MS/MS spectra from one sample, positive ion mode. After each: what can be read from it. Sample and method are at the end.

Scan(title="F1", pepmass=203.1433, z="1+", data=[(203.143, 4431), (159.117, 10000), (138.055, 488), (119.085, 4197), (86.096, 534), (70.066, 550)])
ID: Composition C14H19O+; not identified further. (p = 0.98). RT 178 s.
Assigned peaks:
m/z 203.143 C14H19O+ precursor
m/z 159.117 C12H15+
m/z 119.085 C9H11+

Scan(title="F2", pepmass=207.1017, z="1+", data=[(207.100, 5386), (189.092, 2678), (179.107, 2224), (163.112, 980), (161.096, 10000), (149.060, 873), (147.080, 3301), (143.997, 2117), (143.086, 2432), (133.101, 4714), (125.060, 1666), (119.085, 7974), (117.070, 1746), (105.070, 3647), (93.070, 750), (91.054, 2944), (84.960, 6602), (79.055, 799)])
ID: Composition C12H15O3+; not identified further. (p = 1.00). RT 163 s.
Possible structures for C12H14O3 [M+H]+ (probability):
4-methyl-2-oxatricyclo[6.3.1.04,12]dodec-7-ene-3,9-dione, CC12CCC=C3C(=O)CCC(OC1=O)C32: 0.08
3a,4,5,6,9,10-hexahydro-1H-benzo[d][1]benzofuran-2,8-dione, O=C1C=C2CCCC3OC(=O)CC23CC1: 0.08
CC12CCC(=O)C1C1(C=CC(=O)O1)CC2: 0.06
not listed: 0.78
Assigned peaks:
m/z 207.100 C12H15O3+ precursor
m/z 189.092 C12H13O2+
m/z 179.107 C11H15O2+
m/z 163.112 C11H15O+
m/z 161.096 C11H13O+
m/z 149.060 C9H9O2+
m/z 147.080 C10H11O+
m/z 143.086 C11H11+
m/z 133.101 C10H13+
m/z 125.060 C7H9O2+
m/z 119.085 C9H11+
m/z 117.070 C9H9+
m/z 105.070 C8H9+
m/z 93.070 C7H9+
m/z 91.054 C7H7+
m/z 79.055 C6H7+

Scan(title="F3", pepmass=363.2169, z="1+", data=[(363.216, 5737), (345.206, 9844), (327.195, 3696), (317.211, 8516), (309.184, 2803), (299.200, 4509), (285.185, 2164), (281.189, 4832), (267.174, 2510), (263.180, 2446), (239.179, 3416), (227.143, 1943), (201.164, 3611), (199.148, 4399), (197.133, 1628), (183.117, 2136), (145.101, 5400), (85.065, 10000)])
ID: Composition C21H31O5+; not identified further. (p = 0.93). RT 172 s.
Assigned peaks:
m/z 363.216 C21H31O5+ precursor
m/z 345.206 C21H29O4+
m/z 327.195 C21H27O3+
m/z 317.211 C20H29O3+
m/z 309.184 C21H25O2+
m/z 299.200 C20H27O2+
m/z 285.185 C19H25O2+
m/z 281.189 C20H25O+
m/z 267.174 C19H23O+
m/z 263.180 C20H23+
m/z 239.179 C18H23+
m/z 227.143 C16H19O+
m/z 201.164 C15H21+
m/z 199.148 C15H19+
m/z 197.133 C15H17+
m/z 183.117 C14H15+
m/z 145.101 C11H13+
m/z 85.065 C5H9O+

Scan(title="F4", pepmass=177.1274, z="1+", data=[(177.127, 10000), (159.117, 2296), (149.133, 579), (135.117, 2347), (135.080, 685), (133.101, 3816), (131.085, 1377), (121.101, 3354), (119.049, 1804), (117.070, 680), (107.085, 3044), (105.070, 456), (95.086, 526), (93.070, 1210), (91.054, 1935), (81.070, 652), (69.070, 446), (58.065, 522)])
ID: Composition C12H17O+; not identified further. (p = 1.00). RT 162 s.
Assigned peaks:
m/z 177.127 C12H17O+ precursor
m/z 159.117 C12H15+
m/z 149.133 C11H17+
m/z 135.117 C10H15+
m/z 135.080 C9H11O+
m/z 133.101 C10H13+
m/z 131.085 C10H11+
m/z 121.101 C9H13+
m/z 119.049 C8H7O+
m/z 117.070 C9H9+
m/z 107.085 C8H11+
m/z 105.070 C8H9+
m/z 95.086 C7H11+
m/z 93.070 C7H9+
m/z 91.054 C7H7+
m/z 81.070 C6H9+
m/z 69.070 C5H9+

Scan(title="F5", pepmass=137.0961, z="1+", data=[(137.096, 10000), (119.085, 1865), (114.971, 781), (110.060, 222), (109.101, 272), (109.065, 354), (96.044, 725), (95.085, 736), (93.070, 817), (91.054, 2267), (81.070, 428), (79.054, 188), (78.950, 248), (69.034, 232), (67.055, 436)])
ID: Composition C9H13O+; not identified further. (p = 1.00). RT 165 s.
Assigned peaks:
m/z 137.096 C9H13O+ precursor
m/z 119.085 C9H11+
m/z 109.101 C8H13+
m/z 109.065 C7H9O+
m/z 95.085 C7H11+
m/z 93.070 C7H9+
m/z 91.054 C7H7+
m/z 81.070 C6H9+
m/z 79.054 C6H7+
m/z 69.034 C4H5O+
m/z 67.055 C5H7+

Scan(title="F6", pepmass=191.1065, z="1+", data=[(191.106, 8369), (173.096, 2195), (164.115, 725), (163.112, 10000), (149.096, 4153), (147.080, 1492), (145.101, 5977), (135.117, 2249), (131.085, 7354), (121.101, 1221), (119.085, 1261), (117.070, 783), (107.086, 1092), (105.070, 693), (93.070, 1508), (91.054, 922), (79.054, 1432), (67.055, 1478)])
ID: Composition C12H15O2+; not identified further. May be an in-source fragment. (p = 1.00). RT 161 s.
Assigned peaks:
m/z 191.106 C12H15O2+ precursor
m/z 173.096 C12H13O+
m/z 163.112 C11H15O+
m/z 149.096 C10H13O+
m/z 147.080 C10H11O+
m/z 145.101 C11H13+
m/z 135.117 C10H15+
m/z 131.085 C10H11+
m/z 121.101 C9H13+
m/z 119.085 C9H11+
m/z 117.070 C9H9+
m/z 107.086 C8H11+
m/z 105.070 C8H9+
m/z 93.070 C7H9+
m/z 91.054 C7H7+
m/z 79.054 C6H7+
m/z 67.055 C5H7+

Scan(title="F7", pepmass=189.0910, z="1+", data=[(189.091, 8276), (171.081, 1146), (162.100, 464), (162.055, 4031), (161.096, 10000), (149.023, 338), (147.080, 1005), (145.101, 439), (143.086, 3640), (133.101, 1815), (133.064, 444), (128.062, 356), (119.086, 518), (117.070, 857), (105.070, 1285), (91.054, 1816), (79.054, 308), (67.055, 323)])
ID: Composition C12H13O2+; not identified further. (p = 1.00). RT 164 s.
Possible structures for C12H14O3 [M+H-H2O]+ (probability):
7-(5-oxocyclopenten-1-yl)hept-5-ynoic acid, O=C(O)CCCC#CCC1=CCCC1=O: 0.07
9-butylidene-8,10-dioxatricyclo[4.3.1.01,6]dec-4-en-7-one, CCCC=C1OC(=O)C23C=CCCC12O3: 0.03
not listed: 0.90
Assigned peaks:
m/z 189.091 C12H13O2+ precursor
m/z 171.081 C12H11O+
m/z 161.096 C11H13O+
m/z 147.080 C10H11O+
m/z 145.101 C11H13+
m/z 143.086 C11H11+
m/z 133.101 C10H13+
m/z 133.064 C9H9O+
m/z 119.086 C9H11+
m/z 117.070 C9H9+
m/z 105.070 C8H9+
m/z 91.054 C7H7+

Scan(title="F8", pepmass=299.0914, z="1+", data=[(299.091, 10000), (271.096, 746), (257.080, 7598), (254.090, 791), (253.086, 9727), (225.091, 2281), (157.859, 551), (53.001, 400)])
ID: Composition C17H15O5+; not identified further. (p = 1.00). RT 193 s.
Assigned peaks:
m/z 299.091 C17H15O5+ precursor
m/z 271.096 C16H15O4+
m/z 257.080 C15H13O4+
m/z 253.086 C16H13O3+
m/z 225.091 C15H13O2+

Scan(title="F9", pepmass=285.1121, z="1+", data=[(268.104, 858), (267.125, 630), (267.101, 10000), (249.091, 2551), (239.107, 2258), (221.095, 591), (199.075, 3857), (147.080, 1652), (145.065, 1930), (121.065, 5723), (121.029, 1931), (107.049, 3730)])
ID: Likely formula C17H16O4 ([M+H]+, ion C17H17O4+). (p = 0.96). RT 188 s.
Assigned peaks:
m/z 267.101 C17H15O3+
m/z 249.091 C17H13O2+
m/z 239.107 C16H15O2+
m/z 199.075 C13H11O2+
m/z 147.080 C10H11O+
m/z 145.065 C10H9O+
m/z 121.065 C8H9O+
m/z 121.029 C7H5O2+
m/z 107.049 C7H7O+

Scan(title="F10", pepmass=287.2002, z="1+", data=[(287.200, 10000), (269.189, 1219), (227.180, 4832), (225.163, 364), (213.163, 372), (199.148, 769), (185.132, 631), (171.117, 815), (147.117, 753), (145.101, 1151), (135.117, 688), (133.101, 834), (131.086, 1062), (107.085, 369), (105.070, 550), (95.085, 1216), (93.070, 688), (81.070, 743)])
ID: Composition C19H27O2+; not identified further. (p = 0.99). RT 160 s.
Assigned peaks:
m/z 287.200 C19H27O2+ precursor
m/z 269.189 C19H25O+
m/z 227.180 C17H23+
m/z 225.163 C17H21+
m/z 213.163 C16H21+
m/z 199.148 C15H19+
m/z 185.132 C14H17+
m/z 171.117 C13H15+
m/z 147.117 C11H15+
m/z 145.101 C11H13+
m/z 135.117 C10H15+
m/z 133.101 C10H13+
m/z 131.086 C10H11+
m/z 107.085 C8H11+
m/z 105.070 C8H9+
m/z 95.085 C7H11+
m/z 93.070 C7H9+
m/z 81.070 C6H9+

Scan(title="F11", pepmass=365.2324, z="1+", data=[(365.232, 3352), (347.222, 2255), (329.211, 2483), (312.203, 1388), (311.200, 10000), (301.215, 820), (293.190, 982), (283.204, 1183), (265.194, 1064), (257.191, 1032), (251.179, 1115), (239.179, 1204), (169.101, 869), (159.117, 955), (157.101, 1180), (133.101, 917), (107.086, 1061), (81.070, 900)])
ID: Likely formula C21H32O5 ([M+H]+, ion C21H33O5+). (p = 0.86). RT 182 s.
Possible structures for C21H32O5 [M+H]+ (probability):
3a,11b,21-Trihydroxy-20-oxo-5b-pregnan-18-al, CC12CCC(O)CC1CCC1C2C(O)CC2(C=O)C(C(=O)CO)CCC12: 0.27
Tetrahydrocortisone, CC12CCC(O)CC1CCC1C2C(=O)CC2(C)C1CCC2(O)C(=O)CO: 0.16
Tetrahydroaldosterone, CC12CCC(O)CC1CCC1C2C2CC3(C(O)O2)C(C(=O)CO)CCC13: 0.05
not listed: 0.52
Assigned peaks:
m/z 365.232 C21H33O5+ precursor
m/z 347.222 C21H31O4+
m/z 329.211 C21H29O3+
m/z 311.200 C21H27O2+
m/z 301.215 C20H29O2+
m/z 293.190 C21H25O+
m/z 257.191 C18H25O+
m/z 251.179 C19H23+
m/z 239.179 C18H23+
m/z 169.101 C13H13+
m/z 159.117 C12H15+
m/z 157.101 C12H13+
m/z 133.101 C10H13+
m/z 107.086 C8H11+
m/z 81.070 C6H9+

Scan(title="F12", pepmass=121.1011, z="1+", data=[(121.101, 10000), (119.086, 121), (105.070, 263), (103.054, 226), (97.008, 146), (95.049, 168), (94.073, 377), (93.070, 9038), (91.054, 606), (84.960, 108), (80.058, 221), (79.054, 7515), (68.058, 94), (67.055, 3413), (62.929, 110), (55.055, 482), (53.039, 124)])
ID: Composition C9H13+; not identified further. (p = 1.00). RT 160 s.
Assigned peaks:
m/z 121.101 C9H13+ precursor
m/z 93.070 C7H9+
m/z 91.054 C7H7+
m/z 79.054 C6H7+
m/z 67.055 C5H7+
m/z 55.055 C4H7+

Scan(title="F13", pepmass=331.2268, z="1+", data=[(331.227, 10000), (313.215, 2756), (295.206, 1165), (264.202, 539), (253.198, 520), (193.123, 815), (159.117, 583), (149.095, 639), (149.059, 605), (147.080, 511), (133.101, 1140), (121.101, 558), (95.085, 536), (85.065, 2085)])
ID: Composition C21H31O3+; not identified further. (p = 1.00). RT 183 s.
Assigned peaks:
m/z 331.227 C21H31O3+ precursor
m/z 313.215 C21H29O2+
m/z 295.206 C21H27O+
m/z 193.123 C12H17O2+
m/z 159.117 C12H15+
m/z 149.095 C10H13O+
m/z 149.059 C9H9O2+
m/z 147.080 C10H11O+
m/z 133.101 C10H13+
m/z 121.101 C9H13+
m/z 95.085 C7H11+
m/z 85.065 C5H9O+

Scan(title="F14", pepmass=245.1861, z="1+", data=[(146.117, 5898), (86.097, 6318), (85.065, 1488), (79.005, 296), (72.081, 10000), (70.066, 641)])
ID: Likely formula C12H24N2O3 ([M+H]+, ion C12H25N2O3+). (p = 0.99). RT 163 s.
Assigned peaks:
m/z 146.117 C7H16NO2+
m/z 86.097 C5H12N+
m/z 85.065 C5H9O+
m/z 72.081 C4H10N+
m/z 70.066 C4H8N+

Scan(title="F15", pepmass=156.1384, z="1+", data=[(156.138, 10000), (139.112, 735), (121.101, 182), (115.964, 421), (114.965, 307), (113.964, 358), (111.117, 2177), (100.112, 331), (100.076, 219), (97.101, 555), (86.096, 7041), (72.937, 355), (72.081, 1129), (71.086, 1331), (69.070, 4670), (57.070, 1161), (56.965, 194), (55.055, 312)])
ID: Composition C9H18NO+; not identified further. (p = 1.00). RT 165 s.
Assigned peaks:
m/z 156.138 C9H18NO+ precursor
m/z 139.112 C9H15O+
m/z 111.117 C8H15+
m/z 100.112 C6H14N+
m/z 97.101 C7H13+
m/z 86.096 C5H12N+
m/z 72.081 C4H10N+
m/z 71.086 C5H11+
m/z 69.070 C5H9+
m/z 57.070 C4H9+
m/z 55.055 C4H7+

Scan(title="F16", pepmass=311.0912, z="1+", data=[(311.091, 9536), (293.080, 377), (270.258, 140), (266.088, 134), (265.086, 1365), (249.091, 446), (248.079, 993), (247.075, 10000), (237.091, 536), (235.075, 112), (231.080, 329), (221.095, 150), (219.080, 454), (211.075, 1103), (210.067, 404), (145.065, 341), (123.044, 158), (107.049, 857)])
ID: Likely formula C18H14O5 ([M+H]+, ion C18H15O5+). (p = 0.97). RT 192 s.
Assigned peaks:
m/z 311.091 C18H15O5+ precursor
m/z 265.086 C17H13O3+
m/z 249.091 C17H13O2+
m/z 247.075 C17H11O2+
m/z 237.091 C16H13O2+
m/z 219.080 C16H11O+
m/z 211.075 C14H11O2+
m/z 107.049 C7H7O+

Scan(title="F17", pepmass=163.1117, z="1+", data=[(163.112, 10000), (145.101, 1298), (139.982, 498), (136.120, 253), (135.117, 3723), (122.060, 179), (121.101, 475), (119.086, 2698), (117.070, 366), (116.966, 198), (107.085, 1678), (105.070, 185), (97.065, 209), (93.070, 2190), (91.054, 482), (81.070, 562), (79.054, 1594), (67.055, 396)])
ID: Composition C11H15O+; not identified further. (p = 1.00). RT 161 s.
Assigned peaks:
m/z 163.112 C11H15O+ precursor
m/z 145.101 C11H13+
m/z 135.117 C10H15+
m/z 121.101 C9H13+
m/z 119.086 C9H11+
m/z 117.070 C9H9+
m/z 107.085 C8H11+
m/z 105.070 C8H9+
m/z 97.065 C6H9O+
m/z 93.070 C7H9+
m/z 91.054 C7H7+
m/z 81.070 C6H9+
m/z 79.054 C6H7+
m/z 67.055 C5H7+

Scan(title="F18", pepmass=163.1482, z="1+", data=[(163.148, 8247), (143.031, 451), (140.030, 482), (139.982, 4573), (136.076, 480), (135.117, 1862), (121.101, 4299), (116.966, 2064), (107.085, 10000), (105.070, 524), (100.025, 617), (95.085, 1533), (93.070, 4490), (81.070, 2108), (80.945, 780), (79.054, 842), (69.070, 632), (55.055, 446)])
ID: Composition C12H19+; not identified further. (p = 0.96). RT 174 s.
Assigned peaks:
m/z 163.148 C12H19+ precursor
m/z 135.117 C10H15+
m/z 121.101 C9H13+
m/z 107.085 C8H11+
m/z 105.070 C8H9+
m/z 95.085 C7H11+
m/z 93.070 C7H9+
m/z 81.070 C6H9+
m/z 79.054 C6H7+
m/z 69.070 C5H9+
m/z 55.055 C4H7+

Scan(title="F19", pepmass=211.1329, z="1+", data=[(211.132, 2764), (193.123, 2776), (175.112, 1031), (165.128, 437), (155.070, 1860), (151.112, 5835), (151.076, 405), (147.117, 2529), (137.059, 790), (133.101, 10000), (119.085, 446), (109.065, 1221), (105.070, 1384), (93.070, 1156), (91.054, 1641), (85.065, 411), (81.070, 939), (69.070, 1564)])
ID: Jasmonic acid, C12H18O3, [M+H]+, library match (level 2). SMILES CCC=CCC1C(=O)CCC1CC(=O)O. RT 162 s.
Assigned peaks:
m/z 211.132 C12H19O3+ precursor
m/z 193.123 C12H17O2+
m/z 175.112 C12H15O+
m/z 165.128 C11H17O+
m/z 155.070 C8H11O3+
m/z 151.112 C10H15O+
m/z 151.076 C9H11O2+
m/z 147.117 C11H15+
m/z 137.059 C8H9O2+
m/z 133.101 C10H13+
m/z 119.085 C9H11+
m/z 109.065 C7H9O+
m/z 105.070 C8H9+
m/z 93.070 C7H9+
m/z 91.054 C7H7+
m/z 85.065 C5H9O+
m/z 81.070 C6H9+
m/z 69.070 C5H9+

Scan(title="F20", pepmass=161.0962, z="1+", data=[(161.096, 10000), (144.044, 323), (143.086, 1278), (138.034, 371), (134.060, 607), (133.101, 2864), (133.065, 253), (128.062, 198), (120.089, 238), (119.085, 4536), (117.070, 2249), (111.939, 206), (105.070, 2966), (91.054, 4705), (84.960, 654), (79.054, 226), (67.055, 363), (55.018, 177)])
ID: Composition C11H13O+; not identified further. (p = 1.00). RT 165 s.
Assigned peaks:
m/z 161.096 C11H13O+ precursor
m/z 143.086 C11H11+
m/z 133.101 C10H13+
m/z 133.065 C9H9O+
m/z 119.085 C9H11+
m/z 117.070 C9H9+
m/z 105.070 C8H9+
m/z 91.054 C7H7+
m/z 79.054 C6H7+
m/z 67.055 C5H7+

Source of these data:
Source: Rattus norvegicus
Acquired on: Q Exactive
Material: cecum
Setting: site NY
Method: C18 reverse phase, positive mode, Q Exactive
Extract: 50% MeOH
Study: CMI - SEED - Cecum Metabolomics
Keywords: rat, cecum, SEED, CMI
